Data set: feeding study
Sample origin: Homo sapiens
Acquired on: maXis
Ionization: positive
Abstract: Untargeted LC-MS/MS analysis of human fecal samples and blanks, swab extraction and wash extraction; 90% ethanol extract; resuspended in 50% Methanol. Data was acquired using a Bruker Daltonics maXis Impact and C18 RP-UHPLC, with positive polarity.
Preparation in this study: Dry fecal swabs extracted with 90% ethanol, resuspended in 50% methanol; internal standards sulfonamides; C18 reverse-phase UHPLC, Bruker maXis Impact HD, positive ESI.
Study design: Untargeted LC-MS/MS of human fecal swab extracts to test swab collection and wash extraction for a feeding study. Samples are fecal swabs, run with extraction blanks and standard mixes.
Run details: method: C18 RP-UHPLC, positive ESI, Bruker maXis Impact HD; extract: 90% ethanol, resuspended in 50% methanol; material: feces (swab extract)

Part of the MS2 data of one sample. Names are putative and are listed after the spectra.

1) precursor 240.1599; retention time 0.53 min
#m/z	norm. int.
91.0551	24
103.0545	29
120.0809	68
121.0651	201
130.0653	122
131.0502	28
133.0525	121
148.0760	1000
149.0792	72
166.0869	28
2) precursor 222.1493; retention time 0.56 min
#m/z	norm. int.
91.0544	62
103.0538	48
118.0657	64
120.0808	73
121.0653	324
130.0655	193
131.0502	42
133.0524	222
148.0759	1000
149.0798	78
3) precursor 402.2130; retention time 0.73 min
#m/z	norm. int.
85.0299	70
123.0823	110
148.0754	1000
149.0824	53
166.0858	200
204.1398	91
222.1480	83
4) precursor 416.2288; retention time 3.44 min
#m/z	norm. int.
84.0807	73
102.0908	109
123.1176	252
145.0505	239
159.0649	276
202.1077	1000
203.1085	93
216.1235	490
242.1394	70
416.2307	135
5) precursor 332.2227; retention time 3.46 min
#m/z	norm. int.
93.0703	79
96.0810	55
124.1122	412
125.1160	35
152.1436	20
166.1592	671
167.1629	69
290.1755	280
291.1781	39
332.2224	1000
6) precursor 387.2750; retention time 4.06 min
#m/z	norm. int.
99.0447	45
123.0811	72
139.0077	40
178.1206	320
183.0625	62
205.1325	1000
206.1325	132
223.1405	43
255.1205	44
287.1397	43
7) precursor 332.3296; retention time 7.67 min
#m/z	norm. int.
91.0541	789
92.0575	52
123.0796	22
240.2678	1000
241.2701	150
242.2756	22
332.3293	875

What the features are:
1 (240.1599): Putatively Salbutamol (C13H21NO3, [M+H]+): CC(C)(C)NCC(O)c1ccc(O)c(CO)c1.
Peaks: 166.0869 = C9H12NO2+ loss of C4H10O; 131.0502 = C9H7O+ loss of C4H15NO2; 130.0653 = C9H8N+ loss of C4H14O3; 121.0651 = C8H9O+ loss of C5H13NO2; 120.0809 = C8H10N+ loss of C5H12O3; 103.0545 = C8H7+ loss of C5H15NO3; 91.0551 = C7H7+ benzyl/tropylium
2 (222.1493): Ion formula C13H20NO2+; adduct and structure open. (p = 1.00).
Peaks: 148.0759 = C9H10NO+ loss of C4H10O; 121.0653 = C8H9O+ loss of C5H11NO; 120.0808 = C8H10N+ loss of C5H10O2; 118.0657 = C8H8N+ loss of C5H12O2; 103.0538 = C8H7+ loss of C5H13NO2; 91.0544 = C7H7+ loss of C6H13NO2
3 (402.2130): C19H32NO8+; most likely C19H31NO8 as [M+H]+. No structure assigned. Likely class: Organooxygen compounds. (p = 0.95).
Structure candidates for C19H31NO8 [M+H]+, most likely first: CC(C)(C)NCC(O)c1ccc(O)c(COC2OC(CO)C(O)C(O)C2O)c1 (in silico), p=7%; CC(C)(C)NCC(O)c1ccc(OC2OC(CO)C(O)C(O)C2O)c(CO)c1 (in silico), p=6%; not listed, p=87%
Peaks: 222.1480 = C13H20NO2+ loss of C6H12O6; 204.1398 = C13H18NO+ loss of C6H14O7; 166.0858 = C9H12NO2+; 149.0824 = C6H13O4+; 148.0754 = C9H10NO+; 85.0299 = C4H5O2+
4 (416.2288): C20H34NO8+; most likely C20H33NO8 as [M+H]+. No structure assigned.
Structure candidates for C20H33NO8 [M+H]+, most likely first: COC(=O)CCC(=O)OC1CC(C)(C)N(CCOC(=O)CCC(=O)O)C(C)(C)C1 (in silico), p=21%; not listed, p=79%
Peaks: 416.2307 = precursor; 242.1394 = C12H20NO4+ loss of C8H14O4; 216.1235 = C10H18NO4+; 202.1077 = C9H16NO4+; 159.0649 = C7H11O4+; 145.0505 = C6H9O4+; 123.1176 = C9H15+; 102.0908 = C5H12NO+; 84.0807 = C5H10N+
5 (332.2227): C20H30NO3+; most likely C20H30NO3 as [M]+. No structure assigned.
Peaks: 332.2224 = precursor; 290.1755 = C17H24NO3+ loss of C3H6; 166.1592 = C11H20N+ loss of C9H10O3; 124.1122 = C8H14N+; 96.0810 = C6H10N+; 93.0703 = C7H9+
6 (387.2750): Ion formula C20H36N4NaO2+; adduct and structure open.
Peaks: 223.1405 = C10H20N2NaO2+ loss of C10H16N2; 178.1206 = C9H17NNaO+; 99.0447 = C5H7O2+
7 (332.3296): [M]+ of C23H42N: Benzyl-dimethyl-tetradecylammonium, CCCCCCCCCCCCCC[N+](C)(C)Cc1ccccc1, or an isomer much like it. (p = 0.97).
Structure candidates for C23H42N [M]+, most likely first: Benzyl-dimethyl-tetradecylammonium, CCCCCCCCCCCCCC[N+](C)(C)Cc1ccccc1, p=97%; not listed, p=3%
Peaks: 332.3293 = precursor; 240.2678 = C16H34N+ loss of C7H8; 91.0541 = C7H7+
